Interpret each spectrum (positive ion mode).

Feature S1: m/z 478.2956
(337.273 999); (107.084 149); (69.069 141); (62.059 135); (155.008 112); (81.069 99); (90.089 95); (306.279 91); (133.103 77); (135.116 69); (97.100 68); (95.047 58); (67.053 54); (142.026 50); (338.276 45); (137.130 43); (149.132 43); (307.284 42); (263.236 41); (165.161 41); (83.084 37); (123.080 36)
Fragments are those of a lysophosphatidylethanolamine. Mass fits LPE 18:2, C23H44NO7P, as [M+H]+. It comes off at 3.4 min.
Peak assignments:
- 337.273 C21H37O3+ loss of C2H8NO4P
- 306.279 C20H36NO+ loss of C3H9O6P
- 263.236 C18H31O+
- 149.132 C11H17+
- 142.026 C2H9NO4P+
- 135.116 C10H15+
- 97.100 C7H13+
- 81.069 C6H9+
- 69.069 C5H9+
- 67.053 C5H7+
- 62.059 C2H8NO+

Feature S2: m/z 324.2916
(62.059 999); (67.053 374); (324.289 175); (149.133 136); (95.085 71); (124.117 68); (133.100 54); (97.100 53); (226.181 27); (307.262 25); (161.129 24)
Fragments are those of a N-acylethanolamine. Mass fits NAE 18:2, C20H37NO2, as [M+H]+. It comes off at 3.7 min.
Peak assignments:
- 324.289 C20H38NO2+ precursor
- 133.100 C10H13+ loss of C10H25NO2
- 95.085 C7H11+
- 62.059 C2H8NO+

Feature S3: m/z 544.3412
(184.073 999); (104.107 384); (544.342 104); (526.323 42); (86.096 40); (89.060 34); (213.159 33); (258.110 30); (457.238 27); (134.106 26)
Lipid: LPC 20:4 (C28H50NO7P, [M+H]+). It comes off at 3.3 min.
Peak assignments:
- 544.342 C28H51NO7P+ precursor
- 184.073 C5H15NO4P+
- 104.107 C5H14NO+

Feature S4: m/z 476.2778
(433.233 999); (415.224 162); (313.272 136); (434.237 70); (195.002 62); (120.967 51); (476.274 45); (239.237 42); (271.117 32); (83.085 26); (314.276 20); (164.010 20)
[M+Na]+ of LPE 16:0, C21H44NO7P; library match, given at the level the spectrum supports. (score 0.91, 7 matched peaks). It comes off at 3.7 min.
Peak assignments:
- 476.274 C21H44NNaO7P+ precursor
- 433.233 C19H39NaO7P+ loss of C2H5N
- 195.002 C3H9NaO6P+

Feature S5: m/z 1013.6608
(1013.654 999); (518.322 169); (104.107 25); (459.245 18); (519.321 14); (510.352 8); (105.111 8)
Composition C48H100N2NaO14P2+; not identified further. It comes off at 3.6 min.
Peak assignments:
- 1013.654 C48H100N2NaO14P2+ precursor
- 104.107 C5H14NO+

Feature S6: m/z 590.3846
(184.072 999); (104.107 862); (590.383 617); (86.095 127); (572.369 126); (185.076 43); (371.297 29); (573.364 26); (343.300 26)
Likely formula C30H56NO8P ([M+H]+, ion C30H57NO8P+). It comes off at 3.8 min.
Peak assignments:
- 590.383 C30H57NO8P+ precursor
- 572.369 C30H55NO7P+ loss of H2O
- 184.072 C5H15NO4P+
- 104.107 C5H14NO+
- 86.095 C5H12N+
Candidates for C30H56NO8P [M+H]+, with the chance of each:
- CCCCCc1oc(CCCCCCCCCCC(=O)OCC(O)COP(=O)([O-])OCC[N+](C)(C)C)c(C)c1C (in silico), p=13%
- CCCCCc1oc(CCCCCCCCCCC(=O)OC(CO)COP(=O)([O-])OCC[N+](C)(C)C)c(C)c1C (in silico), p=7%
- other, p=80%

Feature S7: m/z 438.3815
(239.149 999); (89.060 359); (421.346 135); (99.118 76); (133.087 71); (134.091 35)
Likely formula C23H48O6 ([M+NH4]+, ion C23H52NO6+). Class: Organooxygen compounds. It comes off at 3.7 min.
Peak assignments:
- 239.149 C10H23O6+ loss of C13H29N
- 99.118 C7H15+
Candidates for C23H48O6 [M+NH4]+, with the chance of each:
- 2-[2-[2-[2-(2-tridecoxyethoxy)ethoxy]ethoxy]ethoxy]ethanol, CCCCCCCCCCCCCOCCOCCOCCOCCOCCO, p=20%
- CCCCCCCCCCCC(C)OCCOCCOCCOCCOCCO (in silico), p=8%
- CC(C)CC(C)CCCC(C)CCOCCOCCOCCOCCOCCO, p=3%
- other, p=69%

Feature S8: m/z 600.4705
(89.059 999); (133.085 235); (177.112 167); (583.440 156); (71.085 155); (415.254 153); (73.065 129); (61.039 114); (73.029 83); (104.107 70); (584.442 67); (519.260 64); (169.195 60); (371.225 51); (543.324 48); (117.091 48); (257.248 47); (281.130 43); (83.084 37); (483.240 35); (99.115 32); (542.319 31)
Composition C30H66NO10+; not identified further. It comes off at 3.4 min.
Peak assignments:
- 583.440 C30H63O10+ loss of NH3
- 415.254 C18H39O10+ loss of C12H27N
- 177.112 C8H17O4+
- 169.195 C12H25+
- 133.085 C6H13O3+
- 117.091 C6H13O2+
- 89.059 C4H9O2+
- 73.065 C4H9O+
- 71.085 C5H11+

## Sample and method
MS platform: 6560 Q-TOF LC/MS
Study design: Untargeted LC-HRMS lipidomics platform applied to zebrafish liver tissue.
This injection: run type: pooled QC
Project: Lipidomics of zebrafish liver tissues
